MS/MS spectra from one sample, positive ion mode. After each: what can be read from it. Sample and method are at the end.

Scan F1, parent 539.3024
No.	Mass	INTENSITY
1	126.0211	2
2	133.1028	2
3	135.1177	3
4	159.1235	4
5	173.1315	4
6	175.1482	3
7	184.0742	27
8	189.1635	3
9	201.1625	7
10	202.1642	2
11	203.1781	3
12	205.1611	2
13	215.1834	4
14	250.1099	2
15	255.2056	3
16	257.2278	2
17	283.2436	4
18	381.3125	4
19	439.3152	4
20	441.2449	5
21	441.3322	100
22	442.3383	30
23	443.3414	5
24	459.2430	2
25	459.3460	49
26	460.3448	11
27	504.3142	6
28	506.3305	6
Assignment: C27H48NaO7S+; most likely C27H48O7S as [M+Na]+. No structure assigned. (p = 0.92). Retention time: 5.4 min.
Fragment ions: 201.1625 C15H21+ | 215.1834 C13H27S+ | 283.2436 C18H35S+ | 441.3322 C27H46NaO3+ | 459.3460 C27H48NaO4+

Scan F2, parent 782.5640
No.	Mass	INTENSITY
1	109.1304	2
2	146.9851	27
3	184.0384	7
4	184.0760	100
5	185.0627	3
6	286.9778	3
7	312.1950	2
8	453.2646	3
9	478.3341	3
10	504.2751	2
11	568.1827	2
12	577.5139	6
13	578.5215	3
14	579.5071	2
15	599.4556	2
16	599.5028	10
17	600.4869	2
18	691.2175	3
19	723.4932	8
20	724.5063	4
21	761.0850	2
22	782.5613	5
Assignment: Composition C42H82NNaO8P+; not identified further. (p = 0.97). Retention time: 5.9 min.
Fragment ions: 184.0384 C11H6NO2+ | 184.0760 C12H10NO+ | 577.5139 C35H70NaO4+ | 723.4932 C39H73NaO8P+ | 782.5613 C42H82NNaO8P+ precursor

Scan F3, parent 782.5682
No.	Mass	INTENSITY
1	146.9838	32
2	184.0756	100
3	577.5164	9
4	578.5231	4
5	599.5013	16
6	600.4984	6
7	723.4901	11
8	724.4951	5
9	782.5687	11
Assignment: Composition C42H82NNaO8P+; not identified further. Class: Glycerophospholipids. (p = 0.97). Retention time: 6.7 min.
Fragment ions: 146.9838 C4H4O4P+ | 184.0756 C12H10NO+ | 723.4901 C39H73NaO8P+ | 782.5687 C42H82NNaO8P+ precursor

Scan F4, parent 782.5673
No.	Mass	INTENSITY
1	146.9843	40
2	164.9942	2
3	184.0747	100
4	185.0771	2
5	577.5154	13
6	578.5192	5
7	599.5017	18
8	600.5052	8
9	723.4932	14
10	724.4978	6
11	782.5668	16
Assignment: Composition C42H82NNaO8P+; not identified further. (p = 0.97). Retention time: 7.2 min.
Fragment ions: 146.9843 C4H4O4P+ | 184.0747 C12H10NO+ | 723.4932 C39H73NaO8P+ | 782.5668 C42H82NNaO8P+ precursor

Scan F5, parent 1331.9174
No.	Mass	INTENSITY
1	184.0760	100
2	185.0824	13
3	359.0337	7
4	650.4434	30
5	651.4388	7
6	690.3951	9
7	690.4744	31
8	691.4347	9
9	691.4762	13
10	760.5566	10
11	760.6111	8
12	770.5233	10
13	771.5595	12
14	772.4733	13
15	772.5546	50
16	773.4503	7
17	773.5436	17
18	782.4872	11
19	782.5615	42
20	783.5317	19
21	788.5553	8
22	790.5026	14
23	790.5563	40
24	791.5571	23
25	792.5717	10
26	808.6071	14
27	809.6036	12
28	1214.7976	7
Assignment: Unknown. Retention time: 7.7 min.

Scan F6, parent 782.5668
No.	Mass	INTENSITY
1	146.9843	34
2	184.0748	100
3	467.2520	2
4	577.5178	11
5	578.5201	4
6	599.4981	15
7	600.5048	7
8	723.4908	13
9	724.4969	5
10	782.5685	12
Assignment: Composition C42H82NNaO8P+; not identified further. Class: Glycerophospholipids. (p = 0.97). Retention time: 7.7 min.
Fragment ions: 146.9843 C4H4O4P+ | 184.0748 C12H10NO+ | 599.4981 C37H68NaO4+ | 600.5048 C33H72NNaO4P+ | 723.4908 C39H73NaO8P+ | 782.5685 C42H82NNaO8P+ precursor

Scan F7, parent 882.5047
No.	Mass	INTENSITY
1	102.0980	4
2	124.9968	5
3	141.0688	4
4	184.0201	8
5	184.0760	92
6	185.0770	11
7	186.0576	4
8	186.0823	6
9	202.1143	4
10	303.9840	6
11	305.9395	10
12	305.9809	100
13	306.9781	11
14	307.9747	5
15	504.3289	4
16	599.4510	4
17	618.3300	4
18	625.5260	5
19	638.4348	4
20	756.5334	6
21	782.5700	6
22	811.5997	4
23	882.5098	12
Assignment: Unassigned. Retention time: 8.0 min.

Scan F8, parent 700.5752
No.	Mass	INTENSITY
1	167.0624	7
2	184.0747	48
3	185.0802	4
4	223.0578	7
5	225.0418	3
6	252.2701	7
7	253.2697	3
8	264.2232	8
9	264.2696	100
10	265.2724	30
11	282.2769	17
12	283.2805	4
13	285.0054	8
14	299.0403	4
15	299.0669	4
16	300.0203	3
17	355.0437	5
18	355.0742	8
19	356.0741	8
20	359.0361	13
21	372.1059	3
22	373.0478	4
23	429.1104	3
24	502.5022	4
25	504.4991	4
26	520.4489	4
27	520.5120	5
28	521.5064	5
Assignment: Head-group and chain ions give hexosylceramide: HexCer 18:1;O2/16:0, C40H77NO8, [M+H]+. Double-bond positions are not determined. Retention time: 8.6 min.
Fragment ions: 264.2696 C18H34N+ | 282.2769 C18H36NO+ | 521.5064 C38H65+

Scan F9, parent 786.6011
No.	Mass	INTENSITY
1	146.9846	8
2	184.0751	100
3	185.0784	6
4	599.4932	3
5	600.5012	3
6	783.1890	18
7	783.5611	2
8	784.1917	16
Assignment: Composition C44H85NO8P+; not identified further. Class: Glycerophospholipids. (p = 0.99). Retention time: 8.9 min.
Fragment ions: 146.9846 C4H4O4P+ | 184.0751 C12H10NO+

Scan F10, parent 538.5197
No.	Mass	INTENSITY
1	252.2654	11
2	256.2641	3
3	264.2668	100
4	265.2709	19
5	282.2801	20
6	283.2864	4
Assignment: Lipid: Cer 18:1;O2/16:0 (C34H67NO3, [M+H]+). Retention time: 9.3 min.
Fragment ions: 264.2668 C18H34N+ | 282.2801 C18H36NO+

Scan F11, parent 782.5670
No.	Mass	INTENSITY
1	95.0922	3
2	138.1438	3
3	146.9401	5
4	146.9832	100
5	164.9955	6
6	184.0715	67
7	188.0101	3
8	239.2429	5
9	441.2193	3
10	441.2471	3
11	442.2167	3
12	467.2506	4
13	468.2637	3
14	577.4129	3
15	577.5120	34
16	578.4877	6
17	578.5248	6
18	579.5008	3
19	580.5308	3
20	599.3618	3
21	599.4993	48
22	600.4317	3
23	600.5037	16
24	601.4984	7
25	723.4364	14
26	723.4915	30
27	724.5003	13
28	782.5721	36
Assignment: C42H82NNaO8P+; most likely C42H82NO8P as [M+Na]+. No structure assigned. (p = 0.93). Retention time: 9.4 min.
Fragment ions: 146.9832 C4H4O4P+ | 164.9955 C4H6O5P+ | 467.2506 C23H41NaO6P+ | 578.4877 C32H69NO5P+ | 601.4984 C35H70O5P+ | 723.4915 C39H73NaO8P+ | 782.5721 C42H82NNaO8P+ precursor

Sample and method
Source given for the study: animalia
Mass spectrometer: maXis
Preparation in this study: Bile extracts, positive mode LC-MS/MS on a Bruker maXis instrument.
Run details: material: bile; method: positive mode LC-MS/MS, maXis
Study: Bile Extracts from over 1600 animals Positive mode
Keywords: Bile Acids, Animals, Bile Salts
